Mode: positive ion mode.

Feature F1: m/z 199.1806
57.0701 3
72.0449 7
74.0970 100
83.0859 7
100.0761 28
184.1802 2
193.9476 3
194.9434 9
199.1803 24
C11H23N2O+; most likely C11H22N2O as [M+H]+. No structure assigned. Class: Organic carbonic acids and derivatives. (p = 0.95). Retention time: 2.5 min.
Peak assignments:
199.1803: precursor
100.0761: C5H10NO+ (C6H13N lost)
83.0859: C6H11+
74.0970: C4H12N+
72.0449: C3H6NO+
Ranked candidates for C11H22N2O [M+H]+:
20% 3-cyclohexyl-1,1-diethylurea, CCN(CC)C(=O)NC1CCCCC1
80% none of these

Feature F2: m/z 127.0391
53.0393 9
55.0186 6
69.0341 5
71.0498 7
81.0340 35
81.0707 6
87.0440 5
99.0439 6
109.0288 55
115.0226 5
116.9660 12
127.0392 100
Ion formula C6H7O3+; adduct and structure open. (p = 1.00). Retention time: 2.5 min.
Peak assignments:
127.0392: precursor
109.0288: C6H5O2+ (H2O lost)
99.0439: C5H7O2+ (CO lost)
81.0340: C5H5O+ (CH2O2 lost)
71.0498: C4H7O+ (C2O2 lost)
69.0341: C4H5O+ (C2H2O2 lost)
55.0186: C3H3O+ (C3H4O2 lost)
53.0393: C4H5+ (C2H2O3 lost)

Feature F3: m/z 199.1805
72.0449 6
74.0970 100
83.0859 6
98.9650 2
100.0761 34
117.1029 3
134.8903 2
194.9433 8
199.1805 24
C11H23N2O+; most likely C11H22N2O as [M+H]+. No structure assigned. Class: Organic carbonic acids and derivatives. (p = 0.95). Retention time: 2.6 min.
Peak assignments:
199.1805: precursor
100.0761: C5H10NO+ (C6H13N lost)
83.0859: C6H11+
74.0970: C4H12N+
72.0449: C3H6NO+
Ranked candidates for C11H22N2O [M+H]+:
20% 3-cyclohexyl-1,1-diethylurea, CCN(CC)C(=O)NC1CCCCC1
80% none of these

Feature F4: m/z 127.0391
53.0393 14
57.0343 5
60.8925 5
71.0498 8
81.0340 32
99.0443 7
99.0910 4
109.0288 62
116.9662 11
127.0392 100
Ion formula C6H7O3+; adduct and structure open. (p = 1.00). Retention time: 2.6 min.
Peak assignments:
127.0392: precursor
109.0288: C6H5O2+ (H2O lost)
99.0443: C5H7O2+ (CO lost)
81.0340: C5H5O+ (CH2O2 lost)
71.0498: C4H7O+ (C2O2 lost)
57.0343: C3H5O+ (C3H2O2 lost)
53.0393: C4H5+ (C2H2O3 lost)

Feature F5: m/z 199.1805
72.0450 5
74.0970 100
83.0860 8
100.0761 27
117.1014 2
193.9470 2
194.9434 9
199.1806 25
C11H23N2O+; most likely C11H22N2O as [M+H]+. No structure assigned. Class: Organic carbonic acids and derivatives. (p = 0.95). Retention time: 2.6 min.
Peak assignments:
199.1806: precursor
100.0761: C5H10NO+ (C6H13N lost)
83.0860: C6H11+
74.0970: C4H12N+
72.0450: C3H6NO+
Ranked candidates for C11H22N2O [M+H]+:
20% 3-cyclohexyl-1,1-diethylurea, CCN(CC)C(=O)NC1CCCCC1
80% none of these

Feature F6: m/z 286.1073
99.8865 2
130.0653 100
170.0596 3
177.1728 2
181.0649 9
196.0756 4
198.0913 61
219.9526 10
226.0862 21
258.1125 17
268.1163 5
Ion formula C16H16NO4+; adduct and structure open. (p = 1.00). Retention time: 2.7 min.
Peak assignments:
258.1125: C15H16NO3+ (CO lost)
226.0862: C14H12NO2+ (C2H4O2 lost)
198.0913: C13H12NO+ (C3H4O3 lost)
181.0649: C13H9O+
130.0653: C9H8N+

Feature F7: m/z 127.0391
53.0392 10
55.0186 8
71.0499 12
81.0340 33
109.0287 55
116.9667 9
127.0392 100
Ion formula C6H7O3+; adduct and structure open. (p = 1.00). Retention time: 2.7 min.
Peak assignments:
127.0392: precursor
109.0287: C6H5O2+ (H2O lost)
81.0340: C5H5O+ (CH2O2 lost)
71.0499: C4H7O+ (C2O2 lost)
55.0186: C3H3O+ (C3H4O2 lost)
53.0392: C4H5+ (C2H2O3 lost)

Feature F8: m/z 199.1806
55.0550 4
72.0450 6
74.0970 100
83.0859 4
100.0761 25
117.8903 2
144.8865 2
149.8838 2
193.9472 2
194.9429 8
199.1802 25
C11H23N2O+; most likely C11H22N2O as [M+H]+. No structure assigned. Class: Organic carbonic acids and derivatives. (p = 0.95). Retention time: 2.7 min.
Peak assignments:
199.1802: precursor
100.0761: C5H10NO+ (C6H13N lost)
83.0859: C6H11+
74.0970: C4H12N+
72.0450: C3H6NO+
Ranked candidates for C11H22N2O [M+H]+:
20% 3-cyclohexyl-1,1-diethylurea, CCN(CC)C(=O)NC1CCCCC1
80% none of these

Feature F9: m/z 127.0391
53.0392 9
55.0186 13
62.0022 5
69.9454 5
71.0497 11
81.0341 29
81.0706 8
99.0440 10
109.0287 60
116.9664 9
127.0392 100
Ion formula C6H7O3+; adduct and structure open. (p = 1.00). Retention time: 2.8 min.
Peak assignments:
127.0392: precursor
109.0287: C6H5O2+ (H2O lost)
99.0440: C5H7O2+ (CO lost)
81.0341: C5H5O+ (CH2O2 lost)
71.0497: C4H7O+ (C2O2 lost)
55.0186: C3H3O+ (C3H4O2 lost)
53.0392: C4H5+ (C2H2O3 lost)

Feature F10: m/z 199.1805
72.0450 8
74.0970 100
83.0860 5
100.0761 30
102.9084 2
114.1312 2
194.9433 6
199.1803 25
Ion formula C11H23N2O+; adduct and structure open. Class: Organic carbonic acids and derivatives. May be an in-source fragment. (p = 1.00). Retention time: 2.8 min.
Peak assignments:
199.1803: precursor
100.0761: C5H10NO+ (C6H13N lost)
83.0860: C6H11+
74.0970: C4H12N+
72.0450: C3H6NO+

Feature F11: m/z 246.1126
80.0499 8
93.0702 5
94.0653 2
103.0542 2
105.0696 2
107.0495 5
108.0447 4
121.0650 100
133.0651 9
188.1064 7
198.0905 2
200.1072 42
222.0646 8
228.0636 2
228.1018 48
Ion formula C14H16NO3+; adduct and structure open. (p = 1.00). Retention time: 2.8 min.
Peak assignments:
228.1018: C14H14NO2+ (H2O lost)
200.1072: C13H14NO+ (CH2O2 lost)
188.1064: C12H14NO+ (C2H2O2 lost)
133.0651: C9H9O+
121.0650: C8H9O+
107.0495: C7H7O+
93.0702: C7H9+
80.0499: C5H6N+

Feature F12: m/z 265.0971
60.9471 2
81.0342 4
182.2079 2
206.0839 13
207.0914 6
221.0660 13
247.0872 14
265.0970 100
C16H13N2O2+; most likely C16H12N2O2 as [M+H]+. No structure assigned. (p = 0.95). Retention time: 2.9 min.
Peak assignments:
265.0970: precursor
247.0872: C16H11N2O+ (H2O lost)
207.0914: C14H11N2+ (C2H2O2 lost)
206.0839: C14H10N2+•
81.0342: C5H5O+
Ranked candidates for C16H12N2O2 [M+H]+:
42% Perlolyrine, OCc1ccc(-c2nccc3c2[nH]c2ccccc23)o1
9% OCc1ccc(-c2nccc3[nH]c4ccccc4c23)o1
3% COc1cnc2c3c(nccc13)C(O)c1ccccc1-2 (in silico)
46% none of these

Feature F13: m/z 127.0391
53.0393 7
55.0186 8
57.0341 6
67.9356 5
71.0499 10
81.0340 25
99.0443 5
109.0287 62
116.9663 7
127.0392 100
Ion formula C6H7O3+; adduct and structure open. (p = 1.00). Retention time: 2.9 min.
Peak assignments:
127.0392: precursor
109.0287: C6H5O2+ (H2O lost)
99.0443: C5H7O2+ (CO lost)
81.0340: C5H5O+ (CH2O2 lost)
71.0499: C4H7O+ (C2O2 lost)
57.0341: C3H5O+ (C3H2O2 lost)
55.0186: C3H3O+ (C3H4O2 lost)
53.0393: C4H5+ (C2H2O3 lost)

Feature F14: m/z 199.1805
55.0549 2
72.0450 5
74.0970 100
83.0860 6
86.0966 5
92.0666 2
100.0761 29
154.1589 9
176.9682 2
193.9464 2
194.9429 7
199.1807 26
Ion formula C11H23N2O+; adduct and structure open. Class: Organic carbonic acids and derivatives. May be an in-source fragment. (p = 1.00). Retention time: 2.9 min.
Peak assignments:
199.1807: precursor
154.1589: C10H20N+ (CH3NO lost)
100.0761: C5H10NO+ (C6H13N lost)
86.0966: C5H12N+
83.0860: C6H11+
74.0970: C4H12N+
72.0450: C3H6NO+

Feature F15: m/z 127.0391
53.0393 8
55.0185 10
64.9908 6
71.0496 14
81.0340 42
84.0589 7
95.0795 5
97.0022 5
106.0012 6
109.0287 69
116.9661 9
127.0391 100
Ion formula C6H7O3+; adduct and structure open. (p = 1.00). Retention time: 3.0 min.
Peak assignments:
127.0391: precursor
109.0287: C6H5O2+ (H2O lost)
81.0340: C5H5O+ (CH2O2 lost)
71.0496: C4H7O+ (C2O2 lost)
55.0185: C3H3O+ (C3H4O2 lost)
53.0393: C4H5+ (C2H2O3 lost)

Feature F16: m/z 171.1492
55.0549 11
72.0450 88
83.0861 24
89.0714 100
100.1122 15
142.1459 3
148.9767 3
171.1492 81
C9H19N2O+; most likely C9H18N2O as [M+H]+. No structure assigned. (p = 0.90). Retention time: 3.0 min.
Peak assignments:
171.1492: precursor
100.1122: C6H14N+ (C3H5NO lost)
89.0714: C3H9N2O+ (C6H10 lost)
83.0861: C6H11+ (C3H8N2O lost)
72.0450: C3H6NO+ (C6H13N lost)
55.0549: C4H7+
Ranked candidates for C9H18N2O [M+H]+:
28% 3-Cyclohexyl-1,1-dimethylurea, CN(C)C(=O)NC1CCCCC1
72% none of these

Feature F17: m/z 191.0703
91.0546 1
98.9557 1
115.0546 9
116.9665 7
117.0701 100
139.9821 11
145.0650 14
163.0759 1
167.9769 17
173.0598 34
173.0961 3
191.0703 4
Ion formula C11H11O3+; adduct and structure open. (p = 1.00). Retention time: 3.0 min.
Peak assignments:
191.0703: precursor
173.0598: C11H9O2+ (H2O lost)
145.0650: C10H9O+ (CH2O2 lost)
117.0701: C9H9+ (C2H2O3 lost)
115.0546: C9H7+ (C2H4O3 lost)

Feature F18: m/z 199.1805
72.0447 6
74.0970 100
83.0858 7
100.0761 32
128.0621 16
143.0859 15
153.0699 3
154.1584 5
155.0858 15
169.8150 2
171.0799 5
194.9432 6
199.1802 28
Ion formula C11H23N2O+; adduct and structure open. Class: Organic carbonic acids and derivatives. May be an in-source fragment. (p = 0.98). Retention time: 3.0 min.
Peak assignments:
199.1802: precursor
154.1584: C10H20N+ (CH3NO lost)
100.0761: C5H10NO+ (C6H13N lost)
83.0858: C6H11+
74.0970: C4H12N+
72.0447: C3H6NO+

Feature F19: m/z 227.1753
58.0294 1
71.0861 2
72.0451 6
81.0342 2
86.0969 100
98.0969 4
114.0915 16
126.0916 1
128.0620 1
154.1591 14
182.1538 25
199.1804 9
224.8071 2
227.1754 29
Ion formula C12H23N2O2+; adduct and structure open. Class: Carboxylic acids and derivatives. (p = 1.00). Retention time: 3.0 min.
Peak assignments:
227.1754: precursor
199.1804: C11H23N2O+ (CO lost)
182.1538: C11H20NO+ (CH3NO lost)
154.1591: C10H20N+ (C2H3NO2 lost)
114.0915: C6H12NO+
98.0969: C6H12N+
86.0969: C5H12N+
72.0451: C3H6NO+

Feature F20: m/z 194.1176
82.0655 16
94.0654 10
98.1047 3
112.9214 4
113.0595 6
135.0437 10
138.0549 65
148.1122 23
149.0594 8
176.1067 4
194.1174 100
Ion formula C11H16NO2+; adduct and structure open. May be an in-source fragment. (p = 1.00). Retention time: 3.1 min.
Peak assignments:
194.1174: precursor
176.1067: C11H14NO+ (H2O lost)
149.0594: C9H9O2+ (C2H7N lost)
148.1122: C10H14N+ (CH2O2 lost)
138.0549: C7H8NO2+ (C4H8 lost)
135.0437: C8H7O2+ (C3H9N lost)
113.0595: C6H9O2+ (C5H7N lost)
94.0654: C6H8N+
82.0655: C5H8N+

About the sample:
Organisms in the study include: Botrytis cinerea, Bacillus subtilis
Instrument: Q Exactive HF
Preparation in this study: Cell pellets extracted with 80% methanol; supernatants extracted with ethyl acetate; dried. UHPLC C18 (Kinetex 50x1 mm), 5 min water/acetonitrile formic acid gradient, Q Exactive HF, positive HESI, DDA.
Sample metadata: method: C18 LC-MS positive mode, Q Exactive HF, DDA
Project: Botrytis-Bacillus - Interaction
